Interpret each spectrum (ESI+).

{"spectrum": 1, "prec_mz": 753.6038, "charge_state": "1+", "data": [[135.1196, 75], [149.1325, 208, "C11H17+"], [163.1475, 162, "C12H19+"], [169.1225, 71, "C10H17O2+"], [177.1646, 129, "C13H21+"], [195.1383, 182, "C12H19O2+"], [203.1767, 96], [205.1606, 76], [249.1872, 96], [263.2020, 175], [323.2716, 114], [341.2836, 186, "C24H37O+"], [359.2940, 999, "C24H39O2+"], [360.3019, 207, "C24H40O2+•"]]}
Result: Ion formula C48H81O6+; adduct and structure open. RT 416 s.

{"spectrum": 2, "prec_mz": 445.3669, "charge_state": "1+", "data": [[137.0961, 67, "C9H13O+"], [149.0958, 147, "C10H13O+"], [151.0752, 262, "C9H11O2+"], [163.1109, 117, "C11H15O+"], [165.0913, 999, "C10H13O2+"], [166.0952, 95], [175.1099, 70], [177.0907, 247, "C11H13O2+"], [189.1286, 63], [191.1055, 271], [203.1082, 106], [205.1221, 242, "C13H17O2+"], [231.1360, 64], [427.3571, 58, "C29H47O2+"]]}
Result: Ion formula C29H49O3+; adduct and structure open. RT 494 s.
Ranked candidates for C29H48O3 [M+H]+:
  Cc1c(C)c2c(c(C)c1O)CC(=O)C(C)(CCCC(C)CCCC(C)CCCC(C)C)O2: 7%
  Cc1c(C)c2c(c(C)c1O)CCC(C)(CCCC(C)CCCC(C)CCCC(C)C=O)O2 (in silico): 5%
  other: 88%

{"spectrum": 3, "prec_mz": 716.5669, "charge_state": "1+", "data": [[252.2684, 214, "C17H34N+"], [253.2686, 36], [264.2680, 999, "C18H34N+"], [265.2716, 175], [266.2784, 29], [272.2587, 35], [282.2787, 100, "C18H36NO+"], [506.4928, 62, "C33H64NO2+"], [518.4918, 165, "C34H64NO2+"], [519.4940, 78], [520.5082, 54, "C34H66NO2+"], [536.5045, 84, "C34H66NO3+"], [537.5082, 31], [698.5533, 30]]}
Result: Ion C40H78NO9+, likely [M+H]+ of C40H77NO9; structure open. RT 571 s.

{"spectrum": 4, "prec_mz": 597.4489, "charge_state": "1+", "data": [[189.1260, 31], [205.1203, 45, "C11H18NaO2+"], [219.1347, 115, "C12H20NaO2+"], [220.1409, 22], [247.1290, 19], [259.2029, 24, "C16H28NaO+"], [261.1469, 47, "C14H22NaO3+"], [316.1988, 19], [318.2155, 121], [319.2209, 32], [350.2057, 27], [581.4525, 41], [595.4324, 45], [597.4486, 999, "C36H62NaO5+ (precursor)"]]}
Result: Ion formula C36H62NaO5+; adduct and structure open. Another ion of the same compound would help confirm this. RT 530 s.

{"spectrum": 5, "prec_mz": 537.3922, "charge_state": "1+", "data": [[173.0940, 785, "C10H14NaO+"], [174.0937, 121], [191.1059, 231, "C12H15O2+"], [201.0887, 147, "C11H14NaO2+"], [243.1346, 142, "C14H20NaO2+"], [258.1591, 999, "C15H23NaO2+•"], [259.1667, 113, "C15H24NaO2+"], [263.1226, 44], [276.1683, 49], [282.2766, 38], [302.2212, 224], [303.2197, 94], [334.2145, 97], [537.3900, 320, "C33H54NaO4+ (precursor)"]]}
Result: Ion formula C33H54NaO4+; adduct and structure open. Another ion of the same compound would help confirm this. RT 554 s.

{"spectrum": 6, "prec_mz": 566.5513, "charge_state": "1+", "data": [[252.2659, 178], [253.2727, 22], [264.2685, 999, "C18H34N+"], [265.2706, 229], [266.2753, 42], [282.2784, 166, "C18H36NO+"], [283.2817, 91], [284.2940, 30], [518.5295, 33], [548.5430, 32]]}
Result: Cer 18:1;O2/18:0, C36H71NO3, [M+H]+; ceramide by its class-specific fragments. RT 666 s.

{"spectrum": 7, "prec_mz": 326.3050, "charge_state": "1+", "data": [[81.0717, 116], [95.0892, 331], [107.0881, 146], [109.1006, 199, "C8H13+"], [111.0813, 233, "C7H11O+"], [121.1002, 273, "C9H13+"], [135.1155, 150], [136.1263, 96], [149.1346, 109], [265.2502, 157], [308.2939, 999, "C20H38NO+"], [309.2791, 825, "C20H37O2+"], [310.2938, 200], [326.3043, 100, "C20H40NO2+ (precursor)"]]}
Result: Ion formula C20H40NO2+; adduct and structure open. RT 456 s.

{"spectrum": 8, "prec_mz": 446.3265, "charge_state": "1+", "data": [[91.0560, 29], [119.0495, 123, "C8H7O+"], [123.0442, 123, "C7H7O2+"], [136.0759, 999, "C8H10NO+"], [137.0798, 80], [147.0441, 112, "C9H7O2+"], [165.0548, 693, "C9H9O3+"], [166.0575, 73], [182.0811, 368, "C9H12NO3+"], [183.0835, 32]]}
Result: Ion formula C27H44NO4+; adduct and structure open. Class: Carboxylic acids and derivatives. RT 456 s.

{"spectrum": 9, "prec_mz": 734.5776, "charge_state": "1+", "data": [[252.2692, 65, "C17H34N+"], [264.2688, 283, "C18H34N+"], [265.2521, 100, "C18H33O+"], [272.2560, 97], [282.2790, 784, "C18H36NO+"], [283.2819, 143], [300.2891, 274, "C18H38NO2+"], [536.5042, 230, "C34H66NO3+"], [537.5063, 72], [554.5141, 999, "C34H68NO4+"], [555.5183, 378], [556.5208, 62], [572.5251, 261, "C34H70NO5+"], [573.5271, 84]]}
Result: Ion C40H80NO10+, likely [M+H]+ of C40H79NO10; structure open. Class: Sphingolipids. RT 551 s.

{"spectrum": 10, "prec_mz": 762.6078, "charge_state": "1+", "data": [[264.2676, 250, "C18H34N+"], [265.2578, 106], [270.2798, 66, "C17H36NO+"], [282.2782, 768, "C18H36NO+"], [283.2826, 137], [292.2963, 89], [300.2889, 381, "C18H38NO2+"], [318.2974, 86], [546.5193, 94], [547.5225, 72], [564.5347, 162, "C36H70NO3+"], [582.5435, 999, "C36H72NO4+"], [583.5438, 339, "C40H71O2+"], [600.5548, 245, "C36H74NO5+"]]}
Result: Ion C42H84NO10+, likely [M+H]+ of C42H83NO10; structure open. Class: Sphingolipids. RT 584 s.

{"spectrum": 11, "prec_mz": 427.3568, "charge_state": "1+", "data": [[121.1021, 62, "C9H13+"], [137.0967, 74, "C9H13O+"], [149.0963, 129, "C10H13O+"], [163.1102, 90], [165.0915, 999, "C10H13O2+"], [166.0949, 120], [177.0913, 190, "C11H13O2+"], [179.1049, 60], [189.1262, 63], [191.1062, 181, "C12H15O2+"], [201.1259, 58], [203.1078, 127], [205.1224, 229, "C13H17O2+"], [219.1378, 87, "C14H19O2+"]]}
Result: Ion formula C29H47O2+; adduct and structure open. RT 487 s.
Ranked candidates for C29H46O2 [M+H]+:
  CC(C)=CCCC(C)=CCCC(C)CCCC1(C)CCc2c(C)c(O)c(C)c(C)c2O1: 48%
  other: 52%

{"spectrum": 12, "prec_mz": 404.2832, "charge_state": "1+", "data": [[117.9624, 68], [121.1027, 80], [126.0214, 56, "C2H8NO3S+"], [145.0648, 72, "C10H9O+"], [147.1195, 61, "C8H19S+"], [149.0254, 263], [151.0258, 62], [166.0531, 250, "C5H12NO3S+"], [167.0520, 59, "C9H11OS+"], [264.2678, 239, "C18H34N+"], [265.2771, 65], [294.2785, 450, "C19H36NO+"], [340.2855, 999, "C20H38NO3+"], [341.2862, 198]]}
Result: Ion C21H42NO4S+, likely [M+H]+ of C21H41NO4S; structure open. Class: Carboxylic acids and derivatives. RT 416 s.

{"spectrum": 13, "prec_mz": 572.5228, "charge_state": "1+", "data": [[149.1308, 76], [252.2712, 116], [264.2682, 463, "C18H34N+"], [265.2498, 282], [267.2597, 59], [270.2787, 104, "C17H36NO+"], [282.2800, 999, "C18H36NO+"], [283.2789, 155], [300.2891, 391, "C18H38NO2+"], [301.2920, 120], [518.4903, 71], [536.5099, 172], [554.5150, 431, "C34H68NO4+"], [555.5283, 141]]}
Result: Ion C34H70NO5+, likely [M+H]+ of C34H69NO5; structure open. RT 589 s.

{"spectrum": 14, "prec_mz": 418.3311, "charge_state": "1+", "data": [[86.0976, 676], [91.0561, 506], [105.0710, 769], [119.0863, 760, "C9H11+"], [121.1023, 375], [132.1024, 999, "C6H14NO2+"], [133.1018, 795, "C10H13+"], [145.1010, 539, "C11H13+"], [171.1169, 455, "C13H15+"], [175.1483, 455, "C13H19+"], [185.1316, 440, "C14H17+"], [203.1786, 644, "C15H23+"], [269.2259, 342, "C20H29+"], [287.2368, 450, "C20H31O+"]]}
Result: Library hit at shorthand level: FA 20:4 amide of leucine | C26H43NO3 | [M+H]+. RT 474 s.

{"spectrum": 15, "prec_mz": 329.2473, "charge_state": "1+", "data": [[105.0712, 750], [107.0867, 434], [117.0713, 407], [119.0851, 572, "C9H11+"], [121.1019, 352, "C9H13+"], [131.0858, 672, "C10H11+"], [133.1015, 723, "C10H13+"], [143.0861, 476, "C11H11+"], [145.1011, 999, "C11H13+"], [147.1173, 505, "C11H15+"], [159.1158, 589], [173.1321, 483, "C13H17+"], [187.1479, 526, "C14H19+"], [329.2488, 415, "C22H33O2+ (precursor)"]]}
Result: Ion formula C22H33O2+; adduct and structure open. RT 469 s.

{"spectrum": 16, "prec_mz": 538.5184, "charge_state": "1+", "data": [[252.2694, 101, "C17H34N+"], [253.2714, 30], [264.2686, 999, "C18H34N+"], [265.2732, 211], [266.2747, 21], [282.2801, 215, "C18H36NO+"], [283.2831, 32], [490.5033, 21], [520.5138, 27]]}
Result: Level 3: Cer 18:1;O2/16:0 | C34H67NO3 | [M+H]+. RT 628 s.

{"spectrum": 17, "prec_mz": 520.5084, "charge_state": "1+", "data": [[88.0757, 39], [95.0881, 40], [119.0588, 34], [161.1355, 29], [185.0995, 30], [247.2418, 39], [248.1228, 30], [252.2708, 184], [264.2696, 999, "C18H34N+"], [265.2738, 271], [282.2786, 92, "C18H36NO+"], [283.2839, 63], [495.8398, 29], [502.4778, 30]]}
Result: Cer 18:1;O2/16:0, C34H67NO3, [M+H-H2O]+; ceramide by its class-specific fragments. RT 630 s.

{"spectrum": 18, "prec_mz": 359.2941, "charge_state": "1+", "data": [[95.0869, 445], [107.0864, 620, "C8H11+"], [109.1016, 504, "C8H13+"], [121.1014, 833, "C9H13+"], [133.1013, 280, "C10H13+"], [135.1169, 999, "C10H15+"], [147.1173, 307, "C11H15+"], [149.1323, 805, "C11H17+"], [161.1325, 220, "C12H17+"], [163.1483, 356, "C12H19+"], [177.1275, 233, "C12H17O+"], [189.1631, 221, "C14H21+"], [195.1378, 248, "C12H19O2+"], [359.2937, 376, "C24H39O2+ (precursor)"]]}
Result: Ion formula C24H39O2+; adduct and structure open. RT 414 s.

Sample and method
Sample origin: Mus musculus
Instrument: impact
Health: healthy
Material: caecum tissue
Extract: methanol-water (1:1)
Method: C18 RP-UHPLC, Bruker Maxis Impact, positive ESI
Study: SEED Grants - Intestinal FXR agonism protects against colon cancer via secondary metabolites communication
